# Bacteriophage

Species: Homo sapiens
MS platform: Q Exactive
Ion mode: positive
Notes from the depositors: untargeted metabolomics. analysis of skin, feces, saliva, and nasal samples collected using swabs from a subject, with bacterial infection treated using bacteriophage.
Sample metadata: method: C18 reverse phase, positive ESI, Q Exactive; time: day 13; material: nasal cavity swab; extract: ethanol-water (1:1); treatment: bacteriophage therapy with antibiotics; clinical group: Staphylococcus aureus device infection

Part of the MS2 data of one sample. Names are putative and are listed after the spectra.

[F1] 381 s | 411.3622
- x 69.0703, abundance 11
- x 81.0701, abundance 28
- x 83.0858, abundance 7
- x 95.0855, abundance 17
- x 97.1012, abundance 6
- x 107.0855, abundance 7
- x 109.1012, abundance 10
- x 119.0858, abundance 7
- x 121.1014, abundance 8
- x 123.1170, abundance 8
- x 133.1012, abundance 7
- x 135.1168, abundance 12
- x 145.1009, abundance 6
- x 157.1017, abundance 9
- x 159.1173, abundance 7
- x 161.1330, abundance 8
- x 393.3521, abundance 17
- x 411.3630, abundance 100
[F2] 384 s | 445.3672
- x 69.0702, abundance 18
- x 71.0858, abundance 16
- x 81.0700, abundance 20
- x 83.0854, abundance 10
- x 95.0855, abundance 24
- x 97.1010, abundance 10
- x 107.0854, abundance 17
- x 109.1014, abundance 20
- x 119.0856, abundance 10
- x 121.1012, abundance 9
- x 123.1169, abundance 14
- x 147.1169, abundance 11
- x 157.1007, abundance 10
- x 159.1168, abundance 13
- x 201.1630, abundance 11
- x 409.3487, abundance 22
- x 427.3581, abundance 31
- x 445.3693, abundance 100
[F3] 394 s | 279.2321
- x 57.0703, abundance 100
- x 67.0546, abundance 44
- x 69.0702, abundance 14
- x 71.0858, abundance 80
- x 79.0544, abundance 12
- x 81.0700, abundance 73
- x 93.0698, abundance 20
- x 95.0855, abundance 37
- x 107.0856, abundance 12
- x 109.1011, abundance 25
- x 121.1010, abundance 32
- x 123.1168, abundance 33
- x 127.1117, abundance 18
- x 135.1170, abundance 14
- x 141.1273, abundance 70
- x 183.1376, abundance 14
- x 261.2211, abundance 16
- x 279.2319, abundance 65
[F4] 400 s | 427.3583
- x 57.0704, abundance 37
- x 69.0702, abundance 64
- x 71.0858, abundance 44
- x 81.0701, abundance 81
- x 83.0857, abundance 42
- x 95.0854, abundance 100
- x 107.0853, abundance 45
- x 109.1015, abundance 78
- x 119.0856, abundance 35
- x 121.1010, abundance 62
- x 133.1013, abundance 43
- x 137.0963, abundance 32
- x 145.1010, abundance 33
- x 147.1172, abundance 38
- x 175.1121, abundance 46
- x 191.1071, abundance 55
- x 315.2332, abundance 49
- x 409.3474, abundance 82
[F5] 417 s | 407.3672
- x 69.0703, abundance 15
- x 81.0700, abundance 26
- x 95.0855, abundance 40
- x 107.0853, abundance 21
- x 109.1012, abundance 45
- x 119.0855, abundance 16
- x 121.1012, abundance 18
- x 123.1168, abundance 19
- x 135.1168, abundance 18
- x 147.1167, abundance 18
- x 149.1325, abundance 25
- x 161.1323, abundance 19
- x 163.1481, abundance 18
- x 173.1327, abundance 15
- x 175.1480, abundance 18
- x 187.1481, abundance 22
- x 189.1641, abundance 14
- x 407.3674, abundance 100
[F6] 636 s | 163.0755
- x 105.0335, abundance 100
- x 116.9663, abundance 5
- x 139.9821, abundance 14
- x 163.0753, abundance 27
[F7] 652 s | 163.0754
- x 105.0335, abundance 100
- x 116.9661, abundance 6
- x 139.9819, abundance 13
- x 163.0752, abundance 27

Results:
F1 (411.3622): Ion formula C29H47O+; adduct and structure open. Class: Steroids and steroid derivatives.
Structure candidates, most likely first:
- C=C1C(=CC=C2CCCC3(C)C2CCC3C(C)CCCC(C)(C)CC)CC(O)CC1O as [M+H-H2O]+: 6%
- C=C1CCC(O)CC1=CC=C1CCCC2(C)C1CCC2C(C)C=CC(CC)C(C)C as [M+H]+: 5%
- 1alpha-Hydroxyvitamin D5, C=C1C(=CC=C2CCCC3(C)C2CCC3C(C)CCC(CC)C(C)C)CC(O)CC1O as [M+H-H2O]+: 5%
- not listed: 84%
Peak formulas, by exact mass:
- 411.3630: C29H47O+ precursor
- 393.3521: C29H45+ loss of H2O
- 161.1330: C12H17+
- 159.1173: C12H15+
- 157.1017: C12H13+
- 145.1009: C11H13+
- 135.1168: C10H15+
- 133.1012: C10H13+
- 123.1170: C9H15+
- 121.1014: C9H13+
- 119.0858: C9H11+
- 109.1012: C8H13+
- 107.0855: C8H11+
- 97.1012: C7H13+
- 95.0855: C7H11+
- 83.0858: C6H11+
- 81.0701: C6H9+
- 69.0703: C5H9+
F2 (445.3672): Ion formula C29H49O3+; adduct and structure open.
Peak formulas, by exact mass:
- 445.3693: C29H49O3+ precursor
- 427.3581: C29H47O2+ loss of H2O
- 201.1630: C15H21+
- 159.1168: C12H15+
- 157.1007: C12H13+
- 147.1169: C11H15+
- 123.1169: C9H15+
- 121.1012: C9H13+
- 119.0856: C9H11+
- 109.1014: C8H13+
- 107.0854: C8H11+
- 97.1010: C7H13+
- 95.0855: C7H11+
- 83.0854: C6H11+
- 81.0700: C6H9+
- 71.0858: C5H11+
- 69.0702: C5H9+
F3 (279.2321): Ion formula C18H31O2+; adduct and structure open.
Peak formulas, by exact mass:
- 279.2319: C18H31O2+ precursor
- 261.2211: C18H29O+ loss of H2O
- 183.1376: C11H19O2+ loss of C7H12
- 141.1273: C9H17O+
- 135.1170: C10H15+
- 127.1117: C8H15O+
- 123.1168: C9H15+
- 121.1010: C9H13+
- 109.1011: C8H13+
- 107.0856: C8H11+
- 95.0855: C7H11+
- 93.0698: C7H9+
- 81.0700: C6H9+
- 79.0544: C6H7+
- 71.0858: C5H11+
- 69.0702: C5H9+
- 67.0546: C5H7+
- 57.0703: C4H9+
F4 (427.3583): Ion formula C29H47O2+; adduct and structure open. Class: Steroids and steroid derivatives.
Peak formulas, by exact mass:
- 409.3474: C29H45O+ loss of H2O
- 191.1071: C12H15O2+
- 175.1121: C12H15O+
- 147.1172: C11H15+
- 145.1010: C11H13+
- 137.0963: C9H13O+
- 133.1013: C10H13+
- 121.1010: C9H13+
- 119.0856: C9H11+
- 109.1015: C8H13+
- 107.0853: C8H11+
- 95.0854: C7H11+
- 83.0857: C6H11+
- 81.0701: C6H9+
- 71.0858: C5H11+
- 69.0702: C5H9+
- 57.0704: C4H9+
F5 (407.3672): Ion formula C30H47+; adduct and structure open.
Peak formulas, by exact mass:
- 407.3674: C30H47+ precursor
- 189.1641: C14H21+
- 187.1481: C14H19+
- 175.1480: C13H19+
- 173.1327: C13H17+
- 163.1481: C12H19+
- 161.1323: C12H17+
- 149.1325: C11H17+
- 147.1167: C11H15+
- 135.1168: C10H15+
- 123.1168: C9H15+
- 121.1012: C9H13+
- 119.0855: C9H11+
- 109.1012: C8H13+
- 107.0853: C8H11+
- 95.0855: C7H11+
- 81.0700: C6H9+
- 69.0703: C5H9+
F6 (163.0755): Ion formula C10H11O2+; adduct and structure open.
Structure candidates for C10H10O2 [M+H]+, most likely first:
- Allyl benzoate, C=CCOC(=O)c1ccccc1: 30%
- Benzoylacetone, CC(=O)CC(=O)c1ccccc1: 17%
- not listed: 53%
Peak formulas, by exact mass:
- 163.0753: C10H11O2+ precursor
- 105.0335: C7H5O+ loss of C3H6O
F7 (163.0754): Ion formula C10H11O2+; adduct and structure open.
Structure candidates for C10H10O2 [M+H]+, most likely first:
- Allyl benzoate, C=CCOC(=O)c1ccccc1: 30%
- Benzoylacetone, CC(=O)CC(=O)c1ccccc1: 17%
- not listed: 53%
Peak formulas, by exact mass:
- 163.0752: C10H11O2+ precursor
- 105.0335: C7H5O+ loss of C3H6O
